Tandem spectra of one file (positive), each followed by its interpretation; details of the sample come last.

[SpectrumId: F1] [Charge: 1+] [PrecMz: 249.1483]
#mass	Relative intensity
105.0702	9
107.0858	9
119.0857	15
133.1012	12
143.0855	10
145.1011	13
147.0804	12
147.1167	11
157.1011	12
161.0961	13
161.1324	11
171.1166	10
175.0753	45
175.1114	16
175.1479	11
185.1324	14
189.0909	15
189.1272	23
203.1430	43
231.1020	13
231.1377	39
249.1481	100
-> C15H21O3+; most likely C15H20O3 as [M+H]+. No structure assigned. Likely class: Prenol lipids. Estimated probability 0.80. Retention time: 7.9 min.
Peak assignments: 105.0702: C8H9+ (loss of C7H12O3) | 107.0858: C8H11+ (loss of C7H10O3) | 119.0857: C9H11+ (loss of C6H10O3) | 133.1012: C10H13+ (loss of C5H8O3) | 143.0855: C11H11+ (loss of C4H10O3) | 145.1011: C11H13+ (loss of C4H8O3) | 147.0804: C10H11O+ (loss of C5H10O2) | 147.1167: C11H15+ (loss of C4H6O3) | 157.1011: C12H13+ (loss of C3H8O3) | 161.0961: C11H13O+ (loss of C4H8O2) | 161.1324: C12H17+ (loss of C3H4O3) | 171.1166: C13H15+ (loss of C2H6O3) | 175.0753: C11H11O2+ (loss of C4H10O) | 175.1114: C12H15O+ (loss of C3H6O2) | 175.1479: C13H19+ (loss of C2H2O3) | 185.1324: C14H17+ (loss of CH2O2 + H2O) | 189.0909: C12H13O2+ (loss of C3H8O) | 189.1272: C13H17O+ (loss of C2H4O2) | 203.1430: C14H19O+ (loss of CH2O2) | 231.1377: C15H19O2+ (loss of H2O) | 249.1481: precursor

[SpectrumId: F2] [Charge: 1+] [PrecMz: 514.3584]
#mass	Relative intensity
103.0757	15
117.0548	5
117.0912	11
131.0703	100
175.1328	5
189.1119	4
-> C24H52NO10+; most likely C24H48O10 as [M+NH4]+. No structure assigned. Likely class: Organooxygen compounds. Estimated probability 0.98. Retention time: 7.9 min.
Peak assignments: 103.0757: C5H11O2+ | 117.0548: C5H9O3+ | 117.0912: C6H13O2+ | 131.0703: C6H11O3+ | 175.1328: C9H19O3+ | 189.1119: C9H17O4+
Candidates for C24H48O10 [M+NH4]+, with the chance of each: CC(O)COC(C)COC(C)COC(C)COC(C)COC(C)COC(C)COC(C)C(=O)O (in silico) (0.13) | CC(O)COC(C)COC(C)COC(C)COC(C)COC(C)COC(C)COCCC(=O)O (0.10) | CC(O)COC(C)COC(C)COC(C)C(=O)OC(C)COC(C)COC(C)COC(C)CO (0.04) | none of these (0.73)

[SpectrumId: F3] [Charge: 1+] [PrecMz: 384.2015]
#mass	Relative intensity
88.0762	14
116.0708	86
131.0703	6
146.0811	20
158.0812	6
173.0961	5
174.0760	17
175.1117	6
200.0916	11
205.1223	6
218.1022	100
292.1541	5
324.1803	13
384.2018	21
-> The ion is C19H30NO7+. Estimated probability 0.96. Retention time: 7.9 min.
Peak assignments: 88.0762: C4H10NO+ | 116.0708: C5H10NO2+ | 131.0703: C6H11O3+ | 146.0811: C6H12NO3+ | 158.0812: C7H12NO3+ | 173.0961: C12H13O+ | 174.0760: C7H12NO4+ | 175.1117: C12H15O+ | 200.0916: C9H14NO4+ (loss of C10H16O3) | 205.1223: C13H17O2+ (loss of C6H13NO5) | 218.1022: C9H16NO5+ (loss of C10H14O2) | 292.1541: C16H22NO4+ (loss of C3H8O3) | 324.1803: C17H26NO5+ (loss of C2H4O2) | 384.2018: precursor

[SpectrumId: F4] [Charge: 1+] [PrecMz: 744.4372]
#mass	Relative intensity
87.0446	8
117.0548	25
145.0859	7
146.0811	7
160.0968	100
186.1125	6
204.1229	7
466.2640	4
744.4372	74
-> The ion is best explained as C34H66NO16+. Retention time: 7.9 min.
Peak assignments: 87.0446: C4H7O2+ | 117.0548: C5H9O3+ | 145.0859: C7H13O3+ | 146.0811: C6H12NO3+ | 160.0968: C7H14NO3+ | 186.1125: C9H16NO3+ | 204.1229: C9H18NO4+ | 466.2640: C21H40NO10+ | 744.4372: precursor

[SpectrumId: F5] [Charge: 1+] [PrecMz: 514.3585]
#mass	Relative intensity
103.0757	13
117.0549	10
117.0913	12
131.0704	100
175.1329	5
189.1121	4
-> C24H52NO10+; most likely C24H48O10 as [M+NH4]+. No structure assigned. Likely class: Organooxygen compounds. Estimated probability 0.98. Retention time: 8.0 min.
Peak assignments: 103.0757: C5H11O2+ | 117.0549: C5H9O3+ | 117.0913: C6H13O2+ | 131.0704: C6H11O3+ | 175.1329: C9H19O3+ | 189.1121: C9H17O4+
Candidates for C24H48O10 [M+NH4]+, with the chance of each: CC(O)COC(C)COC(C)COC(C)COC(C)COC(C)COC(C)COC(C)C(=O)O (in silico) (0.13) | CC(O)COC(C)COC(C)COC(C)COC(C)COC(C)COC(C)COCCC(=O)O (0.10) | CC(O)COC(C)COC(C)COC(C)C(=O)OC(C)COC(C)COC(C)COC(C)CO (0.04) | none of these (0.73)

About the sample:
Source given for the study: environmental samples
Acquired on: Q Exactive
Preparation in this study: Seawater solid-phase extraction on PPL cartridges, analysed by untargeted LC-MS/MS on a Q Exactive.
Material: coastal sea water DOM
Extract: PPL solid-phase extraction
Study: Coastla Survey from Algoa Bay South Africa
